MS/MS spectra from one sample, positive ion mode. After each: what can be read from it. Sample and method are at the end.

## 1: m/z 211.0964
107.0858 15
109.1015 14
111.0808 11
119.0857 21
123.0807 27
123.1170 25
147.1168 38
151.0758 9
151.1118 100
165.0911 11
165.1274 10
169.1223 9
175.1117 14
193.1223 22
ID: Composition C11H15O4+; not identified further. Elutes at 4.8 min.
Annotated peaks: 165.0911 C10H13O2+; 151.0758 C9H11O2+; 123.1170 C9H15+; 119.0857 C9H11+; 111.0808 C7H11O+; 109.1015 C8H13+; 107.0858 C8H11+

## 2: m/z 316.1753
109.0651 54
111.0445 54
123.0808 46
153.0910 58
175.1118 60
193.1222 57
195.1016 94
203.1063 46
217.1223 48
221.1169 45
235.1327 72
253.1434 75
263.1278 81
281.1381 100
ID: Composition C15H26NO6+; not identified further. Elutes at 4.8 min.
Annotated peaks: 281.1381 C15H21O5+; 263.1278 C15H19O4+; 253.1434 C14H21O4+; 235.1327 C14H19O3+; 221.1169 C13H17O3+; 217.1223 C14H17O2+; 203.1063 C13H15O2+; 195.1016 C11H15O3+; 193.1222 C12H17O2+; 175.1118 C12H15O+; 153.0910 C9H13O2+; 111.0445 C6H7O2+; 109.0651 C7H9O+

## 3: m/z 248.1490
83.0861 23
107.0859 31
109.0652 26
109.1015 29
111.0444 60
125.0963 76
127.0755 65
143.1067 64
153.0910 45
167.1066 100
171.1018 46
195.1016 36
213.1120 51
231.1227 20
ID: Composition C11H22NO5+; not identified further. Elutes at 4.8 min.
Annotated peaks: 231.1227 C11H19O5+; 213.1120 C11H17O4+; 195.1016 C11H15O3+; 171.1018 C9H15O3+; 167.1066 C10H15O2+; 153.0910 C9H13O2+; 143.1067 C8H15O2+; 127.0755 C7H11O2+; 125.0963 C8H13O+; 111.0444 C6H7O2+; 109.1015 C8H13+; 109.0652 C7H9O+; 107.0859 C8H11+; 83.0861 C6H11+

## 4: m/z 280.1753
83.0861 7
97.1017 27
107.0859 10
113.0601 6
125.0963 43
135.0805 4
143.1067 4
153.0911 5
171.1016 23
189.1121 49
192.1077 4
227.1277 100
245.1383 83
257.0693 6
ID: Likely formula C12H22O6 ([M+NH4]+, ion C12H26NO6+). Elutes at 4.9 min.
Annotated peaks: 245.1383 C12H21O5+; 227.1277 C12H19O4+; 189.1121 C9H17O4+; 171.1016 C9H15O3+; 153.0911 C9H13O2+; 135.0805 C9H11O+; 125.0963 C8H13O+; 113.0601 C6H9O2+; 107.0859 C8H11+; 97.1017 C7H13+; 83.0861 C6H11+

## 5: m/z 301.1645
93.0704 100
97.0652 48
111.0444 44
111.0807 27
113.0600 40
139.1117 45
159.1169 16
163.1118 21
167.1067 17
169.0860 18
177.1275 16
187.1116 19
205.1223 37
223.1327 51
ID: Composition C15H25O6+; not identified further. Elutes at 4.9 min.
Annotated peaks: 223.1327 C13H19O3+; 205.1223 C13H17O2+; 187.1116 C13H15O+; 177.1275 C12H17O+; 169.0860 C9H13O3+; 167.1067 C10H15O2+; 163.1118 C11H15O+; 159.1169 C12H15+; 139.1117 C9H15O+; 113.0600 C6H9O2+; 111.0807 C7H11O+; 111.0444 C6H7O2+; 97.0652 C6H9O+; 93.0704 C7H9+

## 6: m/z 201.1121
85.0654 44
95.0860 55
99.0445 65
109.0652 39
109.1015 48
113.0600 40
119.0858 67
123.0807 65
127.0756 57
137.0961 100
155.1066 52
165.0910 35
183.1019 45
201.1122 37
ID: Composition C10H17O4+; not identified further. Elutes at 5.0 min.
Annotated peaks: 201.1122 C10H17O4+ precursor; 183.1019 C10H15O3+; 165.0910 C10H13O2+; 155.1066 C9H15O2+; 127.0756 C7H11O2+; 119.0858 C9H11+; 113.0600 C6H9O2+; 109.1015 C8H13+; 109.0652 C7H9O+; 99.0445 C5H7O2+; 95.0860 C7H11+; 85.0654 C5H9O+

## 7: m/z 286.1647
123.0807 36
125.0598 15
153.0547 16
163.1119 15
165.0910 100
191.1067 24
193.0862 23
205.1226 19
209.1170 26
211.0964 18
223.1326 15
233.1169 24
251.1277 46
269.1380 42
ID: Likely formula C14H20O5 ([M+NH4]+, ion C14H24NO5+). Elutes at 5.0 min.
Annotated peaks: 269.1380 C14H21O5+; 251.1277 C14H19O4+; 233.1169 C14H17O3+; 223.1326 C13H19O3+; 211.0964 C11H15O4+; 209.1170 C12H17O3+; 205.1226 C13H17O2+; 193.0862 C11H13O3+; 191.1067 C12H15O2+; 165.0910 C10H13O2+; 163.1119 C11H15O+; 153.0547 C8H9O3+; 125.0598 C7H9O2+

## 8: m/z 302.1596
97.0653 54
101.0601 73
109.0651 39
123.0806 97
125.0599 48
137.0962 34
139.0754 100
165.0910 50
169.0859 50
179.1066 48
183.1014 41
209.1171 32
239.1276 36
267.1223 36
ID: Likely formula C14H20O6 ([M+NH4]+, ion C14H24NO6+). Elutes at 5.1 min.
Annotated peaks: 267.1223 C14H19O5+; 239.1276 C13H19O4+; 209.1171 C12H17O3+; 183.1014 C10H15O3+; 179.1066 C11H15O2+; 169.0859 C9H13O3+; 165.0910 C10H13O2+; 125.0599 C7H9O2+; 109.0651 C7H9O+; 101.0601 C5H9O2+; 97.0653 C6H9O+

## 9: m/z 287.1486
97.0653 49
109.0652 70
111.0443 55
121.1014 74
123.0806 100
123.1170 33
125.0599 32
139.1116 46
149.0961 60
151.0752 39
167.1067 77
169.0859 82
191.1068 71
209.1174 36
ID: Likely formula C14H22O6 ([M+H]+, ion C14H23O6+). Elutes at 5.1 min.
Annotated peaks: 209.1174 C12H17O3+; 191.1068 C12H15O2+; 169.0859 C9H13O3+; 167.1067 C10H15O2+; 151.0752 C9H11O2+; 149.0961 C10H13O+; 139.1116 C9H15O+; 125.0599 C7H9O2+; 123.1170 C9H15+; 111.0443 C6H7O2+; 109.0652 C7H9O+; 97.0653 C6H9O+

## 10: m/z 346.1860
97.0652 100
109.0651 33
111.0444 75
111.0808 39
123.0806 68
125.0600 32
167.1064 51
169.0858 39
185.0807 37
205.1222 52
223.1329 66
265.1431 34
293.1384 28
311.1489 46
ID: Likely formula C16H24O7 ([M+NH4]+, ion C16H28NO7+). Elutes at 5.1 min.
Annotated peaks: 311.1489 C16H23O6+; 293.1384 C16H21O5+; 265.1431 C15H21O4+; 223.1329 C13H19O3+; 205.1222 C13H17O2+; 185.0807 C9H13O4+; 169.0858 C9H13O3+; 167.1064 C10H15O2+; 125.0600 C7H9O2+; 111.0808 C7H11O+; 111.0444 C6H7O2+; 109.0651 C7H9O+; 97.0652 C6H9O+

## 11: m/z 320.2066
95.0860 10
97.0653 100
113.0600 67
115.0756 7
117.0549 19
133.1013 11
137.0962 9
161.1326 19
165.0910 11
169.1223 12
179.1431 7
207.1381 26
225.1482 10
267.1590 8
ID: Likely formula C15H26O6 ([M+NH4]+, ion C15H30NO6+). Elutes at 5.2 min.
Annotated peaks: 267.1590 C15H23O4+; 225.1482 C13H21O3+; 207.1381 C13H19O2+; 179.1431 C12H19O+; 169.1223 C10H17O2+; 165.0910 C10H13O2+; 161.1326 C12H17+; 133.1013 C10H13+; 117.0549 C5H9O3+; 115.0756 C6H11O2+; 113.0600 C6H9O2+; 97.0653 C6H9O+; 95.0860 C7H11+

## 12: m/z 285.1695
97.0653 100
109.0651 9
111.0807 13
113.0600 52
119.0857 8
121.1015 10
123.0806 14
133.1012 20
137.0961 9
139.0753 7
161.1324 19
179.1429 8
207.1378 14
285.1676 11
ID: Likely formula C15H24O5 ([M+H]+, ion C15H25O5+). Elutes at 5.3 min.
Annotated peaks: 285.1676 C15H25O5+ precursor; 207.1378 C13H19O2+; 179.1429 C12H19O+; 161.1324 C12H17+; 133.1012 C10H13+; 119.0857 C9H11+; 113.0600 C6H9O2+; 111.0807 C7H11O+; 109.0651 C7H9O+; 97.0653 C6H9O+

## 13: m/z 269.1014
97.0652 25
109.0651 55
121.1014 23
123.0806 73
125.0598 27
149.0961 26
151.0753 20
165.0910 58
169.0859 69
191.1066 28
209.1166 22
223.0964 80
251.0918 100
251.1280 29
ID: Composition C13H17O6+; not identified further. Elutes at 5.3 min.
Annotated peaks: 251.0918 C13H15O5+; 223.0964 C12H15O4+; 191.1066 C12H15O2+; 169.0859 C9H13O3+; 165.0910 C10H13O2+; 151.0753 C9H11O2+; 149.0961 C10H13O+; 125.0598 C7H9O2+; 109.0651 C7H9O+; 97.0652 C6H9O+

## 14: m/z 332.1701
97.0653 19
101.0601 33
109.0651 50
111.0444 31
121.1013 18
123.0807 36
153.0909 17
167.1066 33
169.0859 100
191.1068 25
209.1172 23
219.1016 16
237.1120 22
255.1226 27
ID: Likely formula C15H22O7 ([M+NH4]+, ion C15H26NO7+). Elutes at 5.3 min.
Annotated peaks: 255.1226 C13H19O5+; 237.1120 C13H17O4+; 219.1016 C13H15O3+; 209.1172 C12H17O3+; 191.1068 C12H15O2+; 169.0859 C9H13O3+; 167.1066 C10H15O2+; 153.0909 C9H13O2+; 111.0444 C6H7O2+; 109.0651 C7H9O+; 101.0601 C5H9O2+; 97.0653 C6H9O+

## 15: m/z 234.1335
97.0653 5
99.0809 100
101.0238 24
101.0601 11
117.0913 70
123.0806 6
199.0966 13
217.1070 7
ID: Likely formula C10H16O5 ([M+NH4]+, ion C10H20NO5+). Elutes at 5.3 min.
Annotated peaks: 217.1070 C10H17O5+; 199.0966 C10H15O4+; 117.0913 C6H13O2+; 101.0601 C5H9O2+; 101.0238 C4H5O3+; 99.0809 C6H11O+; 97.0653 C6H9O+

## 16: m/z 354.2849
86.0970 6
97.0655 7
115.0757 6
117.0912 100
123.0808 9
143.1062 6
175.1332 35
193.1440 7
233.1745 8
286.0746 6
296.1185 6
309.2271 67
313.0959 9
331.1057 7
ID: Likely formula C17H36O6 ([M+NH4]+, ion C17H40NO6+). Likely class: Organooxygen compounds. Elutes at 5.4 min.
Annotated peaks: 309.2271 C15H33O6+; 193.1440 C9H21O4+; 175.1332 C9H19O3+; 143.1062 C8H15O2+; 117.0912 C6H13O2+; 115.0757 C6H11O2+; 97.0655 C6H9O+
Candidates for C17H36O6 [M+NH4]+, with the chance of each: CCOCC(C)OCC(C)OCC(C)OCC(C)OCC(C)O: 0.43; CCOC(C)COC(C)COC(C)COC(C)COC(C)CO: 0.11; CCOCCCOCCCOCCCOCCCOCCCO (in silico): 0.03; none of these: 0.43

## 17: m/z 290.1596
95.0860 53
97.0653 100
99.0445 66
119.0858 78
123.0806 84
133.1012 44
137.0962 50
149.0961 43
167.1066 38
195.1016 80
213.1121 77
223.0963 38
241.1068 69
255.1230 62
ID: Likely formula C13H20O6 ([M+NH4]+, ion C13H24NO6+). Elutes at 5.4 min.
Annotated peaks: 255.1230 C13H19O5+; 241.1068 C12H17O5+; 223.0963 C12H15O4+; 213.1121 C11H17O4+; 195.1016 C11H15O3+; 167.1066 C10H15O2+; 149.0961 C10H13O+; 133.1012 C10H13+; 119.0858 C9H11+; 99.0445 C5H7O2+; 97.0653 C6H9O+; 95.0860 C7H11+

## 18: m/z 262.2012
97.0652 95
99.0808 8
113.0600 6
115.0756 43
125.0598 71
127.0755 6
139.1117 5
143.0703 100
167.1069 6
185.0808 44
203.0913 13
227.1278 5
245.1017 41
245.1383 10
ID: Likely formula C13H24O4 ([M+NH4]+, ion C13H28NO4+). Likely class: Fatty Acyls. Elutes at 5.4 min.
Annotated peaks: 167.1069 C10H15O2+; 143.0703 C7H11O3+; 139.1117 C9H15O+; 127.0755 C7H11O2+; 125.0598 C7H9O2+; 115.0756 C6H11O2+; 113.0600 C6H9O2+; 99.0808 C6H11O+; 97.0652 C6H9O+

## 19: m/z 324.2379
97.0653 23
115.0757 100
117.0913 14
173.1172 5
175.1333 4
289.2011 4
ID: Likely formula C15H30O6 ([M+NH4]+, ion C15H34NO6+). Elutes at 5.4 min.
Annotated peaks: 173.1172 C9H17O3+; 117.0913 C6H13O2+; 115.0757 C6H11O2+; 97.0653 C6H9O+

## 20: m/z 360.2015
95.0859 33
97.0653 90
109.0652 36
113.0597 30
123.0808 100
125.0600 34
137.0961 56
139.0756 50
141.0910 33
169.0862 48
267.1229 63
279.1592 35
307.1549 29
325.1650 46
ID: Likely formula C17H26O7 ([M+NH4]+, ion C17H30NO7+). Elutes at 5.5 min.
Annotated peaks: 325.1650 C17H25O6+; 307.1549 C17H23O5+; 279.1592 C16H23O4+; 267.1229 C14H19O5+; 169.0862 C9H13O3+; 141.0910 C8H13O2+; 125.0600 C7H9O2+; 113.0597 C6H9O2+; 109.0652 C7H9O+; 97.0653 C6H9O+; 95.0859 C7H11+

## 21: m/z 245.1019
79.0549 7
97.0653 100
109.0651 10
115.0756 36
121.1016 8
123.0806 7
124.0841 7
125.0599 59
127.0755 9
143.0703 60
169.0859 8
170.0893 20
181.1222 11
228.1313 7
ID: Likely formula C11H16O6 ([M+H]+, ion C11H17O6+). Elutes at 5.5 min.
Annotated peaks: 169.0859 C9H13O3+; 143.0703 C7H11O3+; 127.0755 C7H11O2+; 125.0599 C7H9O2+; 115.0756 C6H11O2+; 109.0651 C7H9O+; 97.0653 C6H9O+; 79.0549 C6H7+

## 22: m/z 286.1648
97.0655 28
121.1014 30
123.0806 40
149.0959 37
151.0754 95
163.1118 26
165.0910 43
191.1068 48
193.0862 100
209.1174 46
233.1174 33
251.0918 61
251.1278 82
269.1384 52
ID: Likely formula C14H20O5 ([M+NH4]+, ion C14H24NO5+). Elutes at 5.5 min.
Annotated peaks: 269.1384 C14H21O5+; 251.1278 C14H19O4+; 233.1174 C14H17O3+; 209.1174 C12H17O3+; 193.0862 C11H13O3+; 191.1068 C12H15O2+; 165.0910 C10H13O2+; 163.1118 C11H15O+; 151.0754 C9H11O2+; 149.0959 C10H13O+; 97.0655 C6H9O+

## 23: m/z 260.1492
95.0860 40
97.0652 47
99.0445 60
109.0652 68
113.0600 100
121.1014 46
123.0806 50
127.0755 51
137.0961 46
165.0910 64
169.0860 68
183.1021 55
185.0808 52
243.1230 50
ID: Composition C12H22NO5+; not identified further. Elutes at 5.7 min.
Annotated peaks: 243.1230 C12H19O5+; 185.0808 C9H13O4+; 183.1021 C10H15O3+; 169.0860 C9H13O3+; 165.0910 C10H13O2+; 127.0755 C7H11O2+; 113.0600 C6H9O2+; 109.0652 C7H9O+; 99.0445 C5H7O2+; 97.0652 C6H9O+; 95.0860 C7H11+

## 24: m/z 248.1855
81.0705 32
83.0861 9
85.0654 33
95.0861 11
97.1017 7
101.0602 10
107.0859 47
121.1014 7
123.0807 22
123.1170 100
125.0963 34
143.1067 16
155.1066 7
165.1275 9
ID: Likely formula C12H22O4 ([M+NH4]+, ion C12H26NO4+). Elutes at 5.7 min.
Annotated peaks: 165.1275 C11H17O+; 155.1066 C9H15O2+; 143.1067 C8H15O2+; 125.0963 C8H13O+; 123.1170 C9H15+; 107.0859 C8H11+; 101.0602 C5H9O2+; 97.1017 C7H13+; 95.0861 C7H11+; 85.0654 C5H9O+; 83.0861 C6H11+; 81.0705 C6H9+

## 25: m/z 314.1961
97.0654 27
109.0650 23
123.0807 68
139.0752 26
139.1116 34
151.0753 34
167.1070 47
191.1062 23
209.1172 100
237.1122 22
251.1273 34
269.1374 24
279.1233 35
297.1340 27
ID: Composition C16H28NO5+; not identified further. Elutes at 5.8 min.
Annotated peaks: 251.1273 C14H19O4+; 237.1122 C13H17O4+; 209.1172 C12H17O3+; 167.1070 C10H15O2+; 151.0753 C9H11O2+; 139.1116 C9H15O+; 109.0650 C7H9O+; 97.0654 C6H9O+

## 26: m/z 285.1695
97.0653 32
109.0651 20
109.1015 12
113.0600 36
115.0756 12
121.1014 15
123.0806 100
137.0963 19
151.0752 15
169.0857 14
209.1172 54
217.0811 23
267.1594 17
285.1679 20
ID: Composition C15H25O5+; not identified further. Elutes at 5.8 min.
Annotated peaks: 285.1679 C15H25O5+ precursor; 267.1594 C15H23O4+; 209.1172 C12H17O3+; 169.0857 C9H13O3+; 151.0752 C9H11O2+; 115.0756 C6H11O2+; 113.0600 C6H9O2+; 109.1015 C8H13+; 109.0651 C7H9O+; 97.0653 C6H9O+

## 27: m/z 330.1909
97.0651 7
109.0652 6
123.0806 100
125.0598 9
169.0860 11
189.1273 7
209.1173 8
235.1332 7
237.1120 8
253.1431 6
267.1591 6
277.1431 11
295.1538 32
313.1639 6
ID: Likely formula C16H24O6 ([M+NH4]+, ion C16H28NO6+). Elutes at 5.8 min.
Annotated peaks: 313.1639 C16H25O6+; 295.1538 C16H23O5+; 277.1431 C16H21O4+; 267.1591 C15H23O4+; 253.1431 C14H21O4+; 237.1120 C13H17O4+; 235.1332 C14H19O3+; 209.1173 C12H17O3+; 189.1273 C13H17O+; 169.0860 C9H13O3+; 125.0598 C7H9O2+; 109.0652 C7H9O+; 97.0651 C6H9O+

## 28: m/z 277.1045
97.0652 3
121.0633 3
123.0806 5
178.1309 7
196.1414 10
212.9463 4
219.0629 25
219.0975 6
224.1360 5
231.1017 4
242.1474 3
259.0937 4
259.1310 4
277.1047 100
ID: Likely formula C13H18O5 ([M+Na]+, ion C13H18NaO5+). Elutes at 5.8 min.
Annotated peaks: 277.1047 C13H18NaO5+ precursor; 259.0937 C13H16NaO4+; 219.0629 C10H12NaO4+; 121.0633 C6H10NaO+; 97.0652 C6H9O+

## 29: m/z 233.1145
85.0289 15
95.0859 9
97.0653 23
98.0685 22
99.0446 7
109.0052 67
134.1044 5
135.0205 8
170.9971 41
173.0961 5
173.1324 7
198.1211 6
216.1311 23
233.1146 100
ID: Likely formula C12H18O3 ([M+Na]+, ion C12H18NaO3+). Elutes at 5.9 min.
Annotated peaks: 233.1146 C12H18NaO3+ precursor; 173.0961 C12H13O+; 99.0446 C5H7O2+; 97.0653 C6H9O+; 95.0859 C7H11+; 85.0289 C4H5O2+

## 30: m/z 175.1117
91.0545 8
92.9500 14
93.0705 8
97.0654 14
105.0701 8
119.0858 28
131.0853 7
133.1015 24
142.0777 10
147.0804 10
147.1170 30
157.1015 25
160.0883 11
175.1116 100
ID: Composition C12H15O+; not identified further. Elutes at 5.9 min.
Annotated peaks: 175.1116 C12H15O+ precursor; 160.0883 C11H12O+•; 157.1015 C12H13+; 147.1170 C11H15+; 147.0804 C10H11O+; 142.0777 C11H10+•; 133.1015 C10H13+; 131.0853 C10H11+; 119.0858 C9H11+; 105.0701 C8H9+; 97.0654 C6H9O+; 93.0705 C7H9+; 91.0545 C7H7+

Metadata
Instrument: Q Exactive
Study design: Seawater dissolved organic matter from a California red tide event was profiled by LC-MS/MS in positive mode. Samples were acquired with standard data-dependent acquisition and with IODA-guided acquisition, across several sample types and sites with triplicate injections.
Run details: method: IODA acquisition, positive mode; run type: blank
Title: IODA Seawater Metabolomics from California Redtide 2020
